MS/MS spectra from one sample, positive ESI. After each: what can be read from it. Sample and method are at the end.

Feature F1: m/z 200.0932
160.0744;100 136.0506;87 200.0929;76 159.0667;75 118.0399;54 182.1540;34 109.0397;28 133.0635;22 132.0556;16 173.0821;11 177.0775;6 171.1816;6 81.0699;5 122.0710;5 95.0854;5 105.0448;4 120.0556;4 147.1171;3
Ion formula C10H10N5+; adduct and structure open. Confidence 0.93. Elutes at 11.9 min.
Peak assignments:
200.0929 = C10H10N5+ (precursor)
173.0821 = C9H9N4+ (HCN lost)
160.0744 = C8H8N4+•
159.0667 = C8H7N4+ (C2H3N lost)
133.0635 = C7H7N3+•
132.0556 = C7H6N3+ (C3H4N2 lost)
122.0710 = C6H8N3+ (C4H2N2 lost)
118.0399 = C6H4N3+ (C4H6N2 lost)
105.0448 = C6H5N2+ (C4H5N3 lost)

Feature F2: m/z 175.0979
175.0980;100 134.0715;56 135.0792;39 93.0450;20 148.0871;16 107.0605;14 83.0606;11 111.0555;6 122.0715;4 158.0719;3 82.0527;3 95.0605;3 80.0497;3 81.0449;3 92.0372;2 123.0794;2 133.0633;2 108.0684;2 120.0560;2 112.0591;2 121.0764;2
Ion formula C9H11N4+; adduct and structure open. Confidence 0.97. Elutes at 12.2 min.
Peak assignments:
175.0980 = C9H11N4+ (precursor)
158.0719 = C9H8N3+ (NH3 lost)
148.0871 = C8H10N3+ (HCN lost)
134.0715 = C7H8N3+ (C2H3N lost)
122.0715 = C6H8N3+ (C3H3N lost)
107.0605 = C6H7N2+ (C3H4N2 lost)
95.0605 = C5H7N2+ (C4H4N2 lost)
93.0450 = C5H5N2+ (C4H6N2 lost)
83.0606 = C4H7N2+ (C5H4N2 lost)
81.0449 = C4H5N2+ (C5H6N2 lost)
80.0497 = C5H6N+ (C4H5N3 lost)

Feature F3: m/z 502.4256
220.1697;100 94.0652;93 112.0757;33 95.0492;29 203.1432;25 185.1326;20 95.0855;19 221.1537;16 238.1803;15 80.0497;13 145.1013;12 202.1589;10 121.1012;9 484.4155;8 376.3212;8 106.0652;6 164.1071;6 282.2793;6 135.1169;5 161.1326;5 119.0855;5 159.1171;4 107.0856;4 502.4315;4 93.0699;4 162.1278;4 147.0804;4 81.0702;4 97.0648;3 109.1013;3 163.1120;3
Ion formula C32H56NO3+; adduct and structure open. Confidence 0.94. Elutes at 12.0 min.
Peak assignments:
502.4315 = C32H56NO3+ (precursor)
484.4155 = C32H54NO2+ (H2O lost)
376.3212 = C24H42NO2+
282.2793 = C18H36NO+
238.1803 = C14H24NO2+
221.1537 = C14H21O2+
220.1697 = C14H22NO+
203.1432 = C14H19O+
202.1589 = C14H20N+
185.1326 = C14H17+
164.1071 = C10H14NO+
161.1326 = C12H17+
159.1171 = C12H15+
145.1013 = C11H13+
135.1169 = C10H15+
119.0855 = C9H11+
112.0757 = C6H10NO+
107.0856 = C8H11+
106.0652 = C7H8N+
95.0855 = C7H11+
95.0492 = C6H7O+
94.0652 = C6H8N+
93.0699 = C7H9+
80.0497 = C5H6N+

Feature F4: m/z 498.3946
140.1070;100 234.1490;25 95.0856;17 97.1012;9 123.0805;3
Ion formula C32H52NO3+; adduct and structure open. Confidence 0.97. Elutes at 12.2 min.
Peak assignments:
234.1490 = C14H20NO2+
140.1070 = C8H14NO+
97.1012 = C7H13+
95.0856 = C7H11+

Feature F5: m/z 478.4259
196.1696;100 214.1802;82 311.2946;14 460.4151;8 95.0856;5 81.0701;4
Ion formula C30H56NO3+; adduct and structure open. Class: Fatty Acyls. Confidence 0.96. Elutes at 12.1 min.
Peak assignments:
460.4151 = C30H54NO2+ (H2O lost)
311.2946 = C20H39O2+
214.1802 = C12H24NO2+
196.1696 = C12H22NO+
95.0856 = C7H11+
81.0701 = C6H9+

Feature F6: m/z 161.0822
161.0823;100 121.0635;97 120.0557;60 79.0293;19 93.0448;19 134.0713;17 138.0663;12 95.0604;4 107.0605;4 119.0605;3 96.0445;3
Ion formula C8H9N4+; adduct and structure open. Confidence 1.00. Elutes at 12.0 min.
Peak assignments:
161.0823 = C8H9N4+ (precursor)
134.0713 = C7H8N3+ (HCN lost)
121.0635 = C6H7N3+•
120.0557 = C6H6N3+ (C2H3N lost)
93.0448 = C5H5N2+ (C3H4N2 lost)
79.0293 = C4H3N2+ (C4H6N2 lost)

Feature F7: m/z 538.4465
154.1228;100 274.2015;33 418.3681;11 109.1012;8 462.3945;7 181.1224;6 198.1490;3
Ion formula C32H60NO5+; adduct and structure open. Confidence 0.99. Elutes at 12.0 min.
Peak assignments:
462.3945 = C29H52NO3+ (C3H8O2 lost)
418.3681 = C27H48NO2+
274.2015 = C14H28NO4+
181.1224 = C11H17O2+
154.1228 = C9H16NO+
109.1012 = C8H13+

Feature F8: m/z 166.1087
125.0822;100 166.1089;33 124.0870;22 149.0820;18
Ion formula C7H12N5+; adduct and structure open. Confidence 1.00. Elutes at 12.0 min.
Peak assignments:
166.1089 = C7H12N5+ (precursor)
149.0820 = C7H9N4+ (NH3 lost)
125.0822 = C5H9N4+ (C2H3N lost)
124.0870 = C6H10N3+ (CH2N2 lost)

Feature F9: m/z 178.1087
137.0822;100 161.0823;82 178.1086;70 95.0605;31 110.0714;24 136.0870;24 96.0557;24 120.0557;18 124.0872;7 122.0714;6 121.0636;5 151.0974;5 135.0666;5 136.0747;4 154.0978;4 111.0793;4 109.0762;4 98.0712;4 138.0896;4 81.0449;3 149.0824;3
Ion formula C8H12N5+; adduct and structure open. Confidence 1.00. Elutes at 11.9 min.
Peak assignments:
178.1086 = C8H12N5+ (precursor)
161.0823 = C8H9N4+ (NH3 lost)
151.0974 = C7H11N4+ (HCN lost)
137.0822 = C6H9N4+ (C2H3N lost)
136.0870 = C7H10N3+ (CH2N2 lost)
124.0872 = C6H10N3+ (C2H2N2 lost)
122.0714 = C6H8N3+ (C2H4N2 lost)
120.0557 = C6H6N3+ (C2H6N2 lost)
110.0714 = C5H8N3+ (C3H4N2 lost)
96.0557 = C4H6N3+ (C4H6N2 lost)
95.0605 = C5H7N2+ (C3H5N3 lost)

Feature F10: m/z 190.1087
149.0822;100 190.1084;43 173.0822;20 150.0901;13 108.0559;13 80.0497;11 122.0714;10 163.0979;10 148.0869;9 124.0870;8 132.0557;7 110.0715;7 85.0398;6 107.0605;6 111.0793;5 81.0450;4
Ion formula C9H12N5+; adduct and structure open. Confidence 0.99. Elutes at 12.1 min.
Peak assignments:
190.1084 = C9H12N5+ (precursor)
173.0822 = C9H9N4+ (NH3 lost)
163.0979 = C8H11N4+ (HCN lost)
150.0901 = C7H10N4+•
149.0822 = C7H9N4+ (C2H3N lost)
148.0869 = C8H10N3+ (CH2N2 lost)
132.0557 = C7H6N3+ (C2H6N2 lost)
124.0870 = C6H10N3+ (C3H2N2 lost)
122.0714 = C6H8N3+ (C3H4N2 lost)
110.0715 = C5H8N3+ (C4H4N2 lost)
108.0559 = C5H6N3+ (C4H6N2 lost)
107.0605 = C6H7N2+ (C3H5N3 lost)
81.0450 = C4H5N2+
80.0497 = C5H6N+

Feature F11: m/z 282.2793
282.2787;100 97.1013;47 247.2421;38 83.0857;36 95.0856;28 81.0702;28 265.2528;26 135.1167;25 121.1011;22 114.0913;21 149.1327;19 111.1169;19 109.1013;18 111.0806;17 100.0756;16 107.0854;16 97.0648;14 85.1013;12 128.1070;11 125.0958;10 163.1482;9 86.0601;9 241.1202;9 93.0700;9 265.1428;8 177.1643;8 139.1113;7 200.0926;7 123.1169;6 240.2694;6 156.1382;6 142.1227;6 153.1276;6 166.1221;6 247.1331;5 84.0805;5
Ion formula C18H36NO+; adduct and structure open. Class: Fatty Acyls. Confidence 1.00. Elutes at 11.9 min.
Peak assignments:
282.2787 = C18H36NO+ (precursor)
265.2528 = C18H33O+ (NH3 lost)
247.2421 = C18H31+ (H2O + NH3 lost)
240.2694 = C16H34N+ (C2H2O lost)
156.1382 = C9H18NO+
153.1276 = C10H17O+
149.1327 = C11H17+
142.1227 = C8H16NO+
139.1113 = C9H15O+
135.1167 = C10H15+
128.1070 = C7H14NO+
125.0958 = C8H13O+
123.1169 = C9H15+
114.0913 = C6H12NO+
111.1169 = C8H15+
111.0806 = C7H11O+
109.1013 = C8H13+
107.0854 = C8H11+
100.0756 = C5H10NO+
97.1013 = C7H13+
97.0648 = C6H9O+
95.0856 = C7H11+
93.0700 = C7H9+
86.0601 = C4H8NO+
85.1013 = C6H13+
84.0805 = C5H10N+
83.0857 = C6H11+
81.0702 = C6H9+

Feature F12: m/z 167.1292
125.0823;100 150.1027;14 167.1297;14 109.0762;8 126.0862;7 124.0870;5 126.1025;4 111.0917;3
Likely formula C8H14N4 ([M+H]+, ion C8H15N4+). Confidence 0.89. Elutes at 12.2 min.
Peak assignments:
167.1297 = C8H15N4+ (precursor)
150.1027 = C8H12N3+ (NH3 lost)
125.0823 = C5H9N4+ (C3H6 lost)
124.0870 = C6H10N3+ (C2H5N lost)
109.0762 = C6H9N2+ (C2H6N2 lost)

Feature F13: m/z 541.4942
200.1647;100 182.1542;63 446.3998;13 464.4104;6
Best ion formula, uncertain: C32H65N2O4+. Class: Fatty Acyls. Confidence 0.88. Elutes at 11.9 min.
Peak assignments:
464.4104 = C29H54NO3+ (C3H11NO lost)
446.3998 = C29H52NO2+ (C3H13NO2 lost)
200.1647 = C11H22NO2+
182.1542 = C11H20NO+

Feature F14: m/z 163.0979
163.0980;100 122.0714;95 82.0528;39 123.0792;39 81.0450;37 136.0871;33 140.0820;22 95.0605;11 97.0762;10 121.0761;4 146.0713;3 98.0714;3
Ion formula C8H11N4+; adduct and structure open. Confidence 1.00. Elutes at 11.9 min.
Peak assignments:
163.0980 = C8H11N4+ (precursor)
136.0871 = C7H10N3+ (HCN lost)
122.0714 = C6H8N3+ (C2H3N lost)
97.0762 = C5H9N2+ (C3H2N2 lost)
95.0605 = C5H7N2+ (C3H4N2 lost)
81.0450 = C4H5N2+ (C4H6N2 lost)

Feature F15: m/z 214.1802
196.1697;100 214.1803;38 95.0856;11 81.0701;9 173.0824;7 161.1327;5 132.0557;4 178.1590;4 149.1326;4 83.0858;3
Ion formula C12H24NO2+; adduct and structure open. Confidence 1.00. Elutes at 12.1 min.
Peak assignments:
214.1803 = C12H24NO2+ (precursor)
196.1697 = C12H22NO+ (H2O lost)
178.1590 = C12H20N+ (2 H2O lost)
161.1327 = C12H17+ (2 H2O + NH3 lost)
149.1326 = C11H17+ (CH7NO2 lost)
95.0856 = C7H11+
81.0701 = C6H9+

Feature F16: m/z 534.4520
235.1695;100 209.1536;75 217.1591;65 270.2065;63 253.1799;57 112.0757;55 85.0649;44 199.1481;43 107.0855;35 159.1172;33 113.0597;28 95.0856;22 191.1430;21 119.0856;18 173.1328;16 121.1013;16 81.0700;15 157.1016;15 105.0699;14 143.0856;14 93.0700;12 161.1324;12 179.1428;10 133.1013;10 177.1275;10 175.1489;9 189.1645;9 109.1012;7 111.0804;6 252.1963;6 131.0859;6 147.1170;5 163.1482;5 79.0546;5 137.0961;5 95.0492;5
Ion formula C33H60NO4+; adduct and structure open. Confidence 0.97. Elutes at 12.2 min.
Peak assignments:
270.2065 = C15H28NO3+
253.1799 = C15H25O3+
252.1963 = C15H26NO2+
235.1695 = C15H23O2+
217.1591 = C15H21O+
209.1536 = C13H21O2+
199.1481 = C15H19+
191.1430 = C13H19O+
189.1645 = C14H21+
179.1428 = C12H19O+
177.1275 = C12H17O+
175.1489 = C13H19+
173.1328 = C13H17+
163.1482 = C12H19+
161.1324 = C12H17+
159.1172 = C12H15+
157.1016 = C12H13+
147.1170 = C11H15+
143.0856 = C11H11+
137.0961 = C9H13O+
131.0859 = C10H11+
119.0856 = C9H11+
113.0597 = C6H9O2+
111.0804 = C7H11O+
109.1012 = C8H13+
107.0855 = C8H11+
105.0699 = C8H9+
95.0856 = C7H11+
95.0492 = C6H7O+
93.0700 = C7H9+
85.0649 = C5H9O+
81.0700 = C6H9+
79.0546 = C6H7+

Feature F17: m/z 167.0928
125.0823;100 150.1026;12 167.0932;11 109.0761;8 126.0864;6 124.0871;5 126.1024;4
Likely formula C7H10N4O ([M+H]+, ion C7H11N4O+). Class: Organonitrogen compounds. Confidence 0.94. Elutes at 11.9 min.
Candidates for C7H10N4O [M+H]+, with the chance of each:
CC(=O)Nc1nc(C)nc(C)n1 (in silico): 6%
CC(=O)Nc1nnc(C)c(C)n1 (in silico): 5%
N-[6-(methylamino)pyrimidin-4-yl]acetamide, CNc1cc(NC(C)=O)ncn1: 4%
not listed: 85%
Peak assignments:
167.0932 = C7H11N4O+ (precursor)
125.0823 = C5H9N4+ (C2H2O lost)
124.0871 = C6H10N3+ (HNCO lost)
109.0761 = C6H9N2+ (CH2N2O lost)

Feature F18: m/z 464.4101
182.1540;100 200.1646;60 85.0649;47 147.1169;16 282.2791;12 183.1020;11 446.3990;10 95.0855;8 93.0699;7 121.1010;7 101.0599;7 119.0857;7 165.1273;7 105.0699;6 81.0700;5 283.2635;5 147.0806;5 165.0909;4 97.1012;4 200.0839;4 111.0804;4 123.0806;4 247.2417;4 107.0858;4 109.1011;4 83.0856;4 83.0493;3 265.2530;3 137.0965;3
Ion formula C29H54NO3+; adduct and structure open. Confidence 0.96. Elutes at 11.9 min.
Peak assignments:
446.3990 = C29H52NO2+ (H2O lost)
283.2635 = C18H35O2+
282.2791 = C18H36NO+
200.1646 = C11H22NO2+
183.1020 = C10H15O3+
182.1540 = C11H20NO+
165.1273 = C11H17O+
165.0909 = C10H13O2+
147.1169 = C11H15+
147.0806 = C10H11O+
119.0857 = C9H11+
111.0804 = C7H11O+
105.0699 = C8H9+
101.0599 = C5H9O2+
97.1012 = C7H13+
95.0855 = C7H11+
93.0699 = C7H9+
85.0649 = C5H9O+
81.0700 = C6H9+

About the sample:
Source given for the study: environmental samples
Mass spectrometer: Q Exactive
Preparation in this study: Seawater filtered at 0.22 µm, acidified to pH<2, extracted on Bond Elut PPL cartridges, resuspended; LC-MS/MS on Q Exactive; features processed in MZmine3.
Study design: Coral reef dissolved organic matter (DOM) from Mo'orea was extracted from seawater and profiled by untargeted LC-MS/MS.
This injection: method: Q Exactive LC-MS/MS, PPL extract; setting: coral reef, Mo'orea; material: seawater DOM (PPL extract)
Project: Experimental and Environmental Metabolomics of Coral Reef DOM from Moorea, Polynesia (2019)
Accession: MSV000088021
